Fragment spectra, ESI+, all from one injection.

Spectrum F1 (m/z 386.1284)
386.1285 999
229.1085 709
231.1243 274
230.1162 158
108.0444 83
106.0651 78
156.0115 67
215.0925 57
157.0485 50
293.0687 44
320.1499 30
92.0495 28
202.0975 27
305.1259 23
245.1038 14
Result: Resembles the [M+H]+ spectrum of Sulfapyrazole (Cc1cc(NS(=O)(=O)c2ccc(N)cc2)n(-c2ccccc2)n1, m/z 329.1067); the precursor differs by +C2H3NO. That gives C18H19N5O3S ([M+H]+). The scaffold is a hypothesis. RT = 655 s.
Assigned peaks: 92.0495: C6H6N+; 106.0651: C7H8N+; 108.0444: C6H6NO+; 156.0115: C6H6NO2S+; 202.0975: C11H12N3O+ (C7H8N2O2S lost); 215.0925: C11H11N4O+ (C7H9NO2S lost); 229.1085: C12H13N4O+ (C6H7NO2S lost); 230.1162: C12H14N4O+•; 231.1243: C12H15N4O+ (C6H5NO2S lost); 386.1285: precursor

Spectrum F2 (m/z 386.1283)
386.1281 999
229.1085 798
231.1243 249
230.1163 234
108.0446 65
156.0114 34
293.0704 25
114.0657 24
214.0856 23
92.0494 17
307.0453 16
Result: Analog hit: Sulfapyrazole | Cc1cc(NS(=O)(=O)c2ccc(N)cc2)n(-c2ccccc2)n1 | [M+H]+ | delta +57.0215 | +C2H3NO. Ion C18H20N5O3S+, neutral C18H19N5O3S. The formula is firmer than the structure. RT = 622 s.
Assigned peaks: 92.0494: C6H6N+; 108.0446: C6H6NO+; 156.0114: C6H6NO2S+; 229.1085: C12H13N4O+ (C6H7NO2S lost); 230.1163: C12H14N4O+•; 231.1243: C12H15N4O+ (C6H5NO2S lost); 293.0704: C12H13N4O3S+ (C6H7N lost); 386.1281: precursor

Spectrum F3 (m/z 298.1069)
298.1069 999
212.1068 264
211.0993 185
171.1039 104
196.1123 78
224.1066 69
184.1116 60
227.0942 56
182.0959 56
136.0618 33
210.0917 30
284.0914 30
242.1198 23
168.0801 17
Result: Composition C17H16NO4+; not identified further. RT = 652 s.
Assigned peaks: 168.0801: C12H10N+ (C5H6O4 lost); 171.1039: C12H13N+•; 182.0959: C13H12N+ (C4H4O4 lost); 184.1116: C13H14N+ (C4H2O4 lost); 196.1123: C14H14N+ (C3H2O4 lost); 210.0917: C14H12NO+ (C3H4O3 lost); 211.0993: C14H13NO+•; 212.1068: C14H14NO+ (C3H2O3 lost); 224.1066: C15H14NO+ (C2H2O3 lost); 227.0942: C14H13NO2+•; 284.0914: C16H14NO4+ (CH2 lost); 298.1069: precursor

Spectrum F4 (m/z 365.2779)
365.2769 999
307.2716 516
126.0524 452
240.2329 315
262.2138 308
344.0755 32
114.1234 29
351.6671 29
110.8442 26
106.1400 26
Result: [M+Na]+ of C19H38N2O3: Lauramidopropyl betaine, CCCCCCCCCCCC(=O)NCCC[N+](C)(C)CC(=O)[O-], or an isomer much like it. Likely class: Carboxylic acids and derivatives. RT = 620 s.
Assigned peaks: 126.0524: C4H9NNaO2+; 240.2329: C15H30NO+ (C4H8NNaO2 lost); 262.2138: C15H29NNaO+ (C4H9NO2 lost); 307.2716: C17H36N2NaO+ (C2H2O2 lost); 365.2769: precursor
Structure candidates for C19H38N2O3 [M+Na]+, most likely first: 0.94 Lauramidopropyl betaine, CCCCCCCCCCCC(=O)NCCC[N+](C)(C)CC(=O)[O-]; 0.06 something else

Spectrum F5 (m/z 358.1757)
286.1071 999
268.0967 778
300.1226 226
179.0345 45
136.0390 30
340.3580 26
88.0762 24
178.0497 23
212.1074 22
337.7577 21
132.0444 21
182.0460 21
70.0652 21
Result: C19H24N3O4+ fits the precursor and fragments; [M+H]+ of C19H23N3O4. Structure not assigned. RT = 660 s.
Assigned peaks: 179.0345: C9H7O4+ (C10H17N3 lost); 268.0967: C16H14NO3+ (C3H10N2O lost); 286.1071: C16H16NO4+ (C3H8N2 lost); 300.1226: C17H18NO4+ (C2H6N2 lost)

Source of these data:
Instrument: Q Exactive
Sample metadata: run type: pooled QC; method: Scherzo column, positive ESI, Q Exactive
Title: Tomato Endophyte Positive Mode
MassIVE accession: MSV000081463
